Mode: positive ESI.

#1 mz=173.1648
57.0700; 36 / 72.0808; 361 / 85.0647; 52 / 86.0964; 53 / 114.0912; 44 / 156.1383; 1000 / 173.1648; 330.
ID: Likely formula C9H20N2O ([M+H]+, ion C9H21N2O+). Class: Carboximidic acids and derivatives. RT = 7.9 min.
Assigned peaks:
173.1648: C9H21N2O+ (precursor)
156.1383: C9H18NO+ loss of NH3
114.0912: C6H12NO+ loss of C3H9N
86.0964: C5H12N+ loss of C4H9NO
85.0647: C5H9O+ loss of C4H12N2
72.0808: C4H10N+

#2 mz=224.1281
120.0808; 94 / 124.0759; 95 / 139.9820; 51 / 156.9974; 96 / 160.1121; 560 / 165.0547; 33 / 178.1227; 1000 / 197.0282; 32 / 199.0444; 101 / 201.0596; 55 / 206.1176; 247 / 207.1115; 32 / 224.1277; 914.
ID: [M+H]+ of C12H17NO3; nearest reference c1cccc(CC(NCC(C)O)C(=O)O)c1, or a close isomer. RT = 8.1 min.
Assigned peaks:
224.1277: C12H18NO3+ (precursor)
206.1176: C12H16NO2+ loss of H2O
178.1227: C11H16NO+ loss of CH2O2
160.1121: C11H14N+ loss of CH2O2 + H2O
120.0808: C8H10N+

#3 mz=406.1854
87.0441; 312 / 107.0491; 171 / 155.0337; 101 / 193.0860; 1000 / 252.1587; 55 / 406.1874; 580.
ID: Ion formula probably C21H28NO7+. RT = 8.1 min.
Assigned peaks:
406.1874: C21H28NO7+ (precursor)
252.1587: C14H22NO3+
193.0860: C11H13O3+
155.0337: C7H7O4+
107.0491: C7H7O+
87.0441: C4H7O2+

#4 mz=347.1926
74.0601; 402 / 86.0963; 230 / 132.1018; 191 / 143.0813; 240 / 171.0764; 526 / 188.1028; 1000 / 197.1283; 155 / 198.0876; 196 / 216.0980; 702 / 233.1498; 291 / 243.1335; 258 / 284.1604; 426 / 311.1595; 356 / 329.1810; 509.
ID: Likely formula C14H26N4O6 ([M+H]+, ion C14H27N4O6+). RT = 7.9 min.
Assigned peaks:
329.1810: C14H25N4O5+ loss of H2O
284.1604: C13H22N3O4+ loss of CH5NO2
243.1335: C11H19N2O4+
233.1498: C10H21N2O4+
216.0980: C8H14N3O4+
198.0876: C8H12N3O3+
197.1283: C10H17N2O2+
188.1028: C7H14N3O3+
171.0764: C7H11N2O3+
143.0813: C6H11N2O2+
132.1018: C6H14NO2+
86.0963: C5H12N+
74.0601: C3H8NO+

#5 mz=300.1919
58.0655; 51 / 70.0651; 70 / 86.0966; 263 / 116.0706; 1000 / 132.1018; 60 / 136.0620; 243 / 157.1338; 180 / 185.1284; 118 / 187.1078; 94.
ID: Likely formula C14H25N3O4 ([M+H]+, ion C14H26N3O4+). Class: Carboxylic acids and derivatives. RT = 8.1 min.
Candidates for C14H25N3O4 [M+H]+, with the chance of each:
Ala-Ile-Pro, CCC(C)C(NC(=O)C(C)N)C(=O)N1CCCC1C(=O)O, p=0.11
Ala-Leu-Pro, CC(C)CC(NC(=O)C(C)N)C(=O)N1CCCC1C(=O)O, p=0.09
other, p=0.80
Assigned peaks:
187.1078: C8H15N2O3+
185.1284: C9H17N2O2+
157.1338: C8H17N2O+
132.1018: C6H14NO2+
116.0706: C5H10NO2+
86.0966: C5H12N+
70.0651: C4H8N+
58.0655: C3H8N+

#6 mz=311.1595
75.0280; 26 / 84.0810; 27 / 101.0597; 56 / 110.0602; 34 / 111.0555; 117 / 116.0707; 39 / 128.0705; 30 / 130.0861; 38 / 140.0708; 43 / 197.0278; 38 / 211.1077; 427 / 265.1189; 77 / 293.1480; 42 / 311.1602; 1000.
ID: Ion formula probably C15H23N2O5+. RT = 8.1 min.
Assigned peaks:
311.1602: C15H23N2O5+ (precursor)
265.1189: C13H17N2O4+ loss of C2H6O
211.1077: C10H15N2O3+
140.0708: C7H10NO2+
130.0861: C6H12NO2+
128.0705: C6H10NO2+
116.0707: C5H10NO2+
111.0555: C5H7N2O+
110.0602: C6H8NO+
101.0597: C5H9O2+
84.0810: C5H10N+

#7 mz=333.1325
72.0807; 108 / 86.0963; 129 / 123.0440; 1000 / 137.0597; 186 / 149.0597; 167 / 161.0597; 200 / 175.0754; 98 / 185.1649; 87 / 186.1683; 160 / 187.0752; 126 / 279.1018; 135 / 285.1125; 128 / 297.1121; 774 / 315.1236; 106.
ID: Formula only (level 4): ion C18H21O6+; adduct uncertain. RT = 8.0 min.
Assigned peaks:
315.1236: C18H19O5+ loss of H2O
297.1121: C18H17O4+ loss of 2 H2O
285.1125: C17H17O4+ loss of CH4O2
279.1018: C18H15O3+ loss of 3 H2O
187.0752: C12H11O2+
175.0754: C11H11O2+
161.0597: C10H9O2+
149.0597: C9H9O2+
137.0597: C8H9O2+
123.0440: C7H7O2+

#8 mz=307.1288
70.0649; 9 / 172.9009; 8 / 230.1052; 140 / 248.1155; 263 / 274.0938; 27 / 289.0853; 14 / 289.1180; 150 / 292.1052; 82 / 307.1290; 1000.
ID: Ion formula probably C15H19N2O5+. RT = 8.1 min.
Assigned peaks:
307.1290: C15H19N2O5+ (precursor)
292.1052: C14H16N2O5+•
289.1180: C15H17N2O4+ loss of H2O
274.0938: C14H14N2O4+•
248.1155: C13H16N2O3+•
230.1052: C13H14N2O2+•

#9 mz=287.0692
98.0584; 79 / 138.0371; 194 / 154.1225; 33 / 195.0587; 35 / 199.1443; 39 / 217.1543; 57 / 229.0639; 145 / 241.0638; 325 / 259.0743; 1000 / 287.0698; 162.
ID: Likely formula C11H14N2O5S ([M+H]+, ion C11H15N2O5S+). RT = 7.9 min.
Assigned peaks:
287.0698: C11H15N2O5S+ (precursor)
259.0743: C10H15N2O4S+ loss of CO
241.0638: C10H13N2O3S+ loss of CH2O2
229.0639: C9H13N2O3S+ loss of C2H2O2
138.0371: C7H8NS+

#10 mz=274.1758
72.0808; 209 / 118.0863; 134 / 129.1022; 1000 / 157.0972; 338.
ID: Likely formula C12H23N3O4 ([M+H]+, ion C12H24N3O4+). RT = 8.0 min.
Candidates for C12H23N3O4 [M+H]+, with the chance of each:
Gly-Val-Val, CC(C)C(NC(=O)C(NC(=O)CN)C(C)C)C(=O)O, p=0.45
Val-Gly-Val, CC(C)C(N)C(=O)NCC(=O)NC(C(=O)O)C(C)C, p=0.05
other, p=0.50
Assigned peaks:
157.0972: C7H13N2O2+
129.1022: C6H13N2O+
118.0863: C5H12NO2+
72.0808: C4H10N+

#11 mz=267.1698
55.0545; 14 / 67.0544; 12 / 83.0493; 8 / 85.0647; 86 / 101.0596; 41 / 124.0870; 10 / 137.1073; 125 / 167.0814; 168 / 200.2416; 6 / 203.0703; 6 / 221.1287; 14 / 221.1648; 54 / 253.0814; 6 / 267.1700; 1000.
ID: Likely formula C14H22N2O3 ([M+H]+, ion C14H23N2O3+). RT = 7.9 min.
Candidates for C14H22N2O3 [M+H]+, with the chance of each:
Bucolome, CCCCC1C(=O)NC(=O)N(C2CCCCC2)C1=O, p=0.22
other, p=0.78
Assigned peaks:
267.1700: C14H23N2O3+ (precursor)
221.1648: C13H21N2O+ loss of CH2O2
221.1287: C12H17N2O2+ loss of C2H6O
167.0814: C8H11N2O2+
137.1073: C8H13N2+
101.0596: C5H9O2+
85.0647: C5H9O+
83.0493: C5H7O+
67.0544: C5H7+
55.0545: C4H7+

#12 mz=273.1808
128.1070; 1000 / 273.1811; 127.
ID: Likely formula C13H24N2O4 ([M+H]+, ion C13H25N2O4+). Class: Carboxylic acids and derivatives. RT = 8.1 min.
Candidates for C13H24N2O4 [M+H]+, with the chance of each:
CC1CN(CC(=O)NC(C(=O)O)C(C)C)CC(C)O1, p=0.15
other, p=0.85
Assigned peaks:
273.1811: C13H25N2O4+ (precursor)
128.1070: C7H14NO+

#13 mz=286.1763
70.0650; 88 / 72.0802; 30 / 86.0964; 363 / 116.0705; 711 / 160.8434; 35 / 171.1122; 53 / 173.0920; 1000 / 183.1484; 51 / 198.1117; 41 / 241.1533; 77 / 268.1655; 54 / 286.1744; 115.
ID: Likely formula C13H23N3O4 ([M+H]+, ion C13H24N3O4+). Class: Carboxylic acids and derivatives. RT = 8.1 min.
Candidates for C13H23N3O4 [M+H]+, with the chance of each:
Leu-Pro-Gly, CC(C)CC(N)C(=O)N1CCCC1C(=O)NCC(=O)O, p=0.30
Ile-Pro-Gly, CCC(C)C(N)C(=O)N1CCCC1C(=O)NCC(=O)O, p=0.10
other, p=0.60
Assigned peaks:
286.1744: C13H24N3O4+ (precursor)
268.1655: C13H22N3O3+ loss of H2O
198.1117: C10H16NO3+ loss of C3H8N2O
183.1484: C10H19N2O+
173.0920: C7H13N2O3+
171.1122: C8H15N2O2+
116.0705: C5H10NO2+
86.0964: C5H12N+
70.0650: C4H8N+

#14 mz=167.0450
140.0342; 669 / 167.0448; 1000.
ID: Likely formula C7H6N2O3 ([M+H]+, ion C7H7N2O3+). Class: Pyridines and derivatives. RT = 7.9 min.
Candidates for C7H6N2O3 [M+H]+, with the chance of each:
2-carbamoylpyridine-4-carboxylic acid, NC(=O)c1cc(C(=O)O)ccn1, p=0.09
6-carbamoylpyridine-2-carboxylic acid, NC(=O)c1cccc(C(=O)O)n1, p=0.06
other, p=0.85
Assigned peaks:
167.0448: C7H7N2O3+ (precursor)
140.0342: C6H6NO3+ loss of HCN

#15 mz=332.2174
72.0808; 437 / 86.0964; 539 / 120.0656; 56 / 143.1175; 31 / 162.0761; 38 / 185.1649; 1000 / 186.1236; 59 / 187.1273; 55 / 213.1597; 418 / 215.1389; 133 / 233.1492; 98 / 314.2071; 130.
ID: Likely formula C15H29N3O5 ([M+H]+, ion C15H30N3O5+). RT = 8.0 min.
Candidates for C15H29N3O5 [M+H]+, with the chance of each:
Leu-Val-Thr, CC(C)CC(N)C(=O)NC(C(=O)NC(C(=O)O)C(C)O)C(C)C, p=0.09
Ile-Val-Thr, CCC(C)C(N)C(=O)NC(C(=O)NC(C(=O)O)C(C)O)C(C)C, p=0.03
other, p=0.88
Assigned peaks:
314.2071: C15H28N3O4+ loss of H2O
233.1492: C10H21N2O4+ loss of C5H9NO
215.1389: C10H19N2O3+
213.1597: C11H21N2O2+
186.1236: C8H16N3O2+
185.1649: C10H21N2O+
120.0656: C4H10NO3+
86.0964: C5H12N+
72.0808: C4H10N+

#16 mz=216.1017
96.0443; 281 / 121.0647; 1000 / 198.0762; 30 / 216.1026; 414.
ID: Ion formula C13H14NO2+; adduct and structure open. RT = 7.9 min.
Assigned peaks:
216.1026: C13H14NO2+ (precursor)
121.0647: C8H9O+ loss of C5H5NO
96.0443: C5H6NO+

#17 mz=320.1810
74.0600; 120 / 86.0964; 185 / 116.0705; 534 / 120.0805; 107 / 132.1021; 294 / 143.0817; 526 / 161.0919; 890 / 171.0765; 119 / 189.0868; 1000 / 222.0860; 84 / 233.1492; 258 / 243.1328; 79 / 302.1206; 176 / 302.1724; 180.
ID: Likely formula C13H25N3O6 ([M+H]+, ion C13H26N3O6+). Class: Carboxylic acids and derivatives. RT = 8.0 min.
Assigned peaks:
233.1492: C10H21N2O4+ loss of C3H5NO2
189.0868: C7H13N2O4+
171.0765: C7H11N2O3+
161.0919: C6H13N2O3+
143.0817: C6H11N2O2+
132.1021: C6H14NO2+
120.0805: C8H10N+
116.0705: C5H10NO2+
86.0964: C5H12N+
74.0600: C3H8NO+

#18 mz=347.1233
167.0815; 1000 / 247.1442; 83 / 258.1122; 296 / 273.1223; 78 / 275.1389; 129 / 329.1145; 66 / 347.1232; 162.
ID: Likely formula C17H18N2O6 ([M+H]+, ion C17H19N2O6+). RT = 8.0 min.
Assigned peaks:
347.1232: C17H19N2O6+ (precursor)
275.1389: C15H19N2O3+ loss of C2O3
273.1223: C15H17N2O3+ loss of C2H2O3
258.1122: C15H16NO3+ loss of C2H3NO3
247.1442: C14H19N2O2+ loss of C3O4
167.0815: C8H11N2O2+

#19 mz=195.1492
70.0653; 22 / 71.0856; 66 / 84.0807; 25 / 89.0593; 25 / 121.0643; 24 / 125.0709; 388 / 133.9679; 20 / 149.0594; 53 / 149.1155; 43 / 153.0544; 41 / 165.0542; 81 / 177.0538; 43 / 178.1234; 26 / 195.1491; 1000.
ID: Ion formula C11H19N2O+; adduct and structure open. RT = 8.0 min.
Assigned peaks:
195.1491: C11H19N2O+ (precursor)
178.1234: C11H16NO+ loss of NH3
125.0709: C6H9N2O+ loss of C5H10
121.0643: C8H9O+ loss of C3H10N2
84.0807: C5H10N+
71.0856: C5H11+
70.0653: C4H8N+

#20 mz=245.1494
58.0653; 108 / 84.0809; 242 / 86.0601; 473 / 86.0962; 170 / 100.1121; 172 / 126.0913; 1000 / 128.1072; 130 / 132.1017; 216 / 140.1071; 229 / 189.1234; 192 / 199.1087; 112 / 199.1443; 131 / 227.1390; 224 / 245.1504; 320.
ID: Likely formula C11H20N2O4 ([M+H]+, ion C11H21N2O4+). Class: Carboxylic acids and derivatives. RT = 8.1 min.
Candidates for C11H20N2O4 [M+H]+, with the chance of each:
Hydroxyprolyl-Isoleucine, CCC(C)C(NC(=O)C1CC(O)CN1)C(=O)O, p=0.08
hydroxyprolyl-l-leucine, CC(C)CC(NC(=O)C1CC(O)CN1)C(=O)O, p=0.07
other, p=0.85
Assigned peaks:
245.1504: C11H21N2O4+ (precursor)
227.1390: C11H19N2O3+ loss of H2O
199.1443: C10H19N2O2+ loss of CH2O2
189.1234: C8H17N2O3+ loss of C3H4O
140.1071: C8H14NO+
132.1017: C6H14NO2+
128.1072: C7H14NO+
126.0913: C7H12NO+
100.1121: C6H14N+
86.0962: C5H12N+
86.0601: C4H8NO+
84.0809: C5H10N+
58.0653: C3H8N+

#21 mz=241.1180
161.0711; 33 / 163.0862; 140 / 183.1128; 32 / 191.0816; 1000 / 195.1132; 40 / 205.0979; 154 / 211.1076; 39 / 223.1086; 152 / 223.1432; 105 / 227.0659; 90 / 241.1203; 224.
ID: Likely formula C11H16N2O4 ([M+H]+, ion C11H17N2O4+). RT = 8.1 min.
Assigned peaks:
241.1203: C11H17N2O4+ (precursor)
223.1086: C11H15N2O3+ loss of H2O
205.0979: C11H13N2O2+ loss of 2 H2O
191.0816: C10H11N2O2+ loss of CH6O2
163.0862: C9H11N2O+ loss of C2H6O3

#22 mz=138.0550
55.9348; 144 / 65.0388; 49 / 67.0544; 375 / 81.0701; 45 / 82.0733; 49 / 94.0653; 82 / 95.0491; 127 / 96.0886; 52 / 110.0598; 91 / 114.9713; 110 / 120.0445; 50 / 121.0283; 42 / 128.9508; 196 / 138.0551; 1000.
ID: Ion formula C7H8NO2+; adduct and structure open. RT = 8.1 min.
Assigned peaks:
138.0551: C7H8NO2+ (precursor)
121.0283: C7H5O2+ loss of NH3
120.0445: C7H6NO+ loss of H2O
110.0598: C6H8NO+ loss of CO
95.0491: C6H7O+ loss of HNCO
94.0653: C6H8N+ loss of CO2
67.0544: C5H7+ loss of C2HNO2
65.0388: C5H5+ loss of C2H3NO2

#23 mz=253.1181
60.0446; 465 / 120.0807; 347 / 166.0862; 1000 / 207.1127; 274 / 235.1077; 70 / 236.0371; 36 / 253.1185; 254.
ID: [M+H]+ of C12H16N2O4. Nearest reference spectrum Ser-phe, NC(CO)C(=O)NC(Cc1ccccc1)C(=O)O; the fit is partial, so an isomer is as likely. Class: Organic acids and derivatives / Carboxylic acids and derivatives. RT = 8.1 min.
Assigned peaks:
253.1185: C12H17N2O4+ (precursor)
235.1077: C12H15N2O3+ loss of H2O
207.1127: C11H15N2O2+ loss of CH2O2
166.0862: C9H12NO2+ loss of C3H5NO2
120.0807: C8H10N+
60.0446: C2H6NO+

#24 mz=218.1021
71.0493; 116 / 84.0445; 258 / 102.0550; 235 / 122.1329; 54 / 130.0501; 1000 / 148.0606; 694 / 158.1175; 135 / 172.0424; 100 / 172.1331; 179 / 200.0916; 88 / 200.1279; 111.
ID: Likely formula C9H15NO5 ([M+H]+, ion C9H16NO5+). Class: Carboxylic acids and derivatives. RT = 8.1 min.
Candidates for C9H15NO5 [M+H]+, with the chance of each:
2-(butanoylamino)pentanedioic acid, CCCC(=O)NC(CCC(=O)O)C(=O)O, p=0.19
other, p=0.81
Assigned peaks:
200.0916: C9H14NO4+ loss of H2O
148.0606: C5H10NO4+ loss of C4H6O
130.0501: C5H8NO3+ loss of C4H8O2
102.0550: C4H8NO2+
84.0445: C4H6NO+
71.0493: C4H7O+

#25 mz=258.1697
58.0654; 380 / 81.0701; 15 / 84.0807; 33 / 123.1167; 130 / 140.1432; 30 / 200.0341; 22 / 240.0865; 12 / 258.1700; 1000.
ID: Likely formula C13H23NO4 ([M+H]+, ion C13H24NO4+). RT = 8.0 min.
Candidates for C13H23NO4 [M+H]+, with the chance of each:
4-oxo-4-(2,2,6,6-tetramethylpiperidin-4-yl)oxybutanoic acid, CC1(C)CC(OC(=O)CCC(=O)O)CC(C)(C)N1, p=0.39
COC(=O)CC(=O)OC1CC(C)(C)NC(C)(C)C1, p=0.07
other, p=0.54
Assigned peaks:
258.1700: C13H24NO4+ (precursor)
140.1432: C9H18N+
123.1167: C9H15+
84.0807: C5H10N+
58.0654: C3H8N+

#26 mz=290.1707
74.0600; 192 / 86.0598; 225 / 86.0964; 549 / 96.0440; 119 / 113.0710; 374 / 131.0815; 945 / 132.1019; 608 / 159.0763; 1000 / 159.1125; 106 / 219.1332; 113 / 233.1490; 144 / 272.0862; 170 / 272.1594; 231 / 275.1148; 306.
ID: Likely formula C12H23N3O5 ([M+H]+, ion C12H24N3O5+). Class: Carboxylic acids and derivatives. RT = 8.0 min.
Candidates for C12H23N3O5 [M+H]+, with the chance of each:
Gly-Thr-Leu, CC(C)CC(NC(=O)C(NC(=O)CN)C(C)O)C(=O)O, p=0.12
Ser-Ala-Leu, CC(C)CC(NC(=O)C(C)NC(=O)C(N)CO)C(=O)O, p=0.03
other, p=0.85
Assigned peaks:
272.1594: C12H22N3O4+ loss of H2O
233.1490: C10H21N2O4+ loss of C2H3NO
219.1332: C9H19N2O4+ loss of C3H5NO
159.1125: C7H15N2O2+
159.0763: C6H11N2O3+
132.1019: C6H14NO2+
131.0815: C5H11N2O2+
113.0710: C5H9N2O+
96.0440: C5H6NO+
86.0964: C5H12N+
86.0598: C4H8NO+
74.0600: C3H8NO+

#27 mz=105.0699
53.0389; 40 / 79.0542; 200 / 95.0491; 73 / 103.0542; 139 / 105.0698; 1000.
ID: Ion formula C8H9+; adduct and structure open. RT = 7.9 min.
Assigned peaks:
105.0698: C8H9+ (precursor)
79.0542: C6H7+ loss of C2H2
53.0389: C4H5+ loss of C4H4

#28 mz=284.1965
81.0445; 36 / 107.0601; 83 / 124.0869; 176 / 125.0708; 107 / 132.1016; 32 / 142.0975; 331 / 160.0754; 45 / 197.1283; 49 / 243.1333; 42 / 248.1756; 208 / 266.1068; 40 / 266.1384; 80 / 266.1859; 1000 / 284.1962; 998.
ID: Likely formula C14H25N3O3 ([M+H]+, ion C14H26N3O3+). RT = 7.9 min.
Candidates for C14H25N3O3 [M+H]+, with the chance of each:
CCCCCC(O)CC(=O)NC(CO)Cc1cnc[nH]1 (in silico), p=0.07
CCC(O)CCCCC(=O)NC(CO)Cc1cnc[nH]1 (in silico), p=0.03
O=C(CCCCCCCO)NC(CO)Cc1cnc[nH]1 (in silico), p=0.03
other, p=0.87
Assigned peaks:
284.1962: C14H26N3O3+ (precursor)
266.1859: C14H24N3O2+ loss of H2O
248.1756: C14H22N3O+ loss of 2 H2O
197.1283: C10H17N2O2+ loss of C4H9NO
142.0975: C6H12N3O+
125.0708: C6H9N2O+
124.0869: C6H10N3+
107.0601: C6H7N2+

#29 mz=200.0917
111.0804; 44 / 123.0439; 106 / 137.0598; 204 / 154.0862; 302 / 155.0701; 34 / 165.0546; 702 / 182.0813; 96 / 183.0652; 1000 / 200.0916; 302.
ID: Ion formula probably C9H14NO4+. RT = 8.0 min.
Assigned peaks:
200.0916: C9H14NO4+ (precursor)
183.0652: C9H11O4+ loss of NH3
182.0813: C9H12NO3+ loss of H2O
165.0546: C9H9O3+ loss of H2O + NH3
154.0862: C8H12NO2+ loss of CH2O2
137.0598: C8H9O2+ loss of CH5NO2
123.0439: C7H7O2+ loss of C2H7NO2
111.0804: C7H11O+ loss of C2H3NO3

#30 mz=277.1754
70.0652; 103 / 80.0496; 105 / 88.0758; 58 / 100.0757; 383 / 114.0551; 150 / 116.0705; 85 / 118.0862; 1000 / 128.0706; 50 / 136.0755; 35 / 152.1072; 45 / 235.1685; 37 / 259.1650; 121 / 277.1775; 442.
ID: Likely formula C12H24N2O5 ([M+H]+, ion C12H25N2O5+). Class: Carboxylic acids and derivatives. RT = 8.1 min.
Assigned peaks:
277.1775: C12H25N2O5+ (precursor)
259.1650: C12H23N2O4+ loss of H2O
152.1072: C9H14NO+
128.0706: C6H10NO2+
118.0862: C5H12NO2+
116.0705: C5H10NO2+
114.0551: C5H8NO2+
100.0757: C5H10NO+
88.0758: C4H10NO+
80.0496: C5H6N+
70.0652: C4H8N+

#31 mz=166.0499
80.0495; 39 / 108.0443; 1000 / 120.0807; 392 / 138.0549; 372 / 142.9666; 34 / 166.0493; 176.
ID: Likely formula C8H7NO3 ([M+H]+, ion C8H8NO3+). RT = 8.0 min.
Candidates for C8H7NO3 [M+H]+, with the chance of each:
N-(1,3-benzodioxol-5-yl)formamide, O=CNc1ccc2c(c1)OCO2, p=0.09
3-oxo-1,4-dihydropyrrolo[2,1-c][1,4]oxazine-6-carbaldehyde, O=Cc1ccc2n1CC(=O)OC2, p=0.04
6-amino-1,3-benzodioxole-5-carbaldehyde, Nc1cc2c(cc1C=O)OCO2, p=0.04
other, p=0.83
Assigned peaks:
166.0493: C8H8NO3+ (precursor)
138.0549: C7H8NO2+ loss of CO
108.0443: C6H6NO+ loss of C2H2O2

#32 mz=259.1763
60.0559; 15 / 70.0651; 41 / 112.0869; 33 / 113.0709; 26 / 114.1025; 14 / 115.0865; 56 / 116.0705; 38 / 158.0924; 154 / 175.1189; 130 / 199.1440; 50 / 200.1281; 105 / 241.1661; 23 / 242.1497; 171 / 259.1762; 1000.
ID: Arg-C5:0, C11H22N4O3, [M+H]+, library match (level 2). SMILES CCCCC(=O)NC(CCCNC(=N)N)C(=O)O A positional isomer or stereoisomer could give the same spectrum. RT = 8.1 min.
Assigned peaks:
259.1762: C11H23N4O3+ (precursor)
242.1497: C11H20N3O3+ loss of NH3
241.1661: C11H21N4O2+ loss of H2O
200.1281: C10H18NO3+ loss of CH5N3
199.1440: C10H19N2O2+ loss of CH4N2O
175.1189: C6H15N4O2+ loss of C5H8O
158.0924: C6H12N3O2+
116.0705: C5H10NO2+
115.0865: C5H11N2O+
114.1025: C5H12N3+
113.0709: C5H9N2O+
112.0869: C5H10N3+
70.0651: C4H8N+

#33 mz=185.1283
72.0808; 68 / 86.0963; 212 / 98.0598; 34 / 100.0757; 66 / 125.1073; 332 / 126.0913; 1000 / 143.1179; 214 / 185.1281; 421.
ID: Ion formula C9H17N2O2+; adduct and structure open. RT = 8.0 min.
Assigned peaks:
185.1281: C9H17N2O2+ (precursor)
143.1179: C7H15N2O+ loss of C2H2O
126.0913: C7H12NO+ loss of C2H5NO
125.1073: C7H13N2+ loss of C2H4O2
100.0757: C5H10NO+ loss of C4H7NO
86.0963: C5H12N+ loss of C4H5NO2
72.0808: C4H10N+

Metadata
Organism or sample type: Homo sapiens
Extract: lyophilized
Material: stool
Treatment: omnivore diet
Method: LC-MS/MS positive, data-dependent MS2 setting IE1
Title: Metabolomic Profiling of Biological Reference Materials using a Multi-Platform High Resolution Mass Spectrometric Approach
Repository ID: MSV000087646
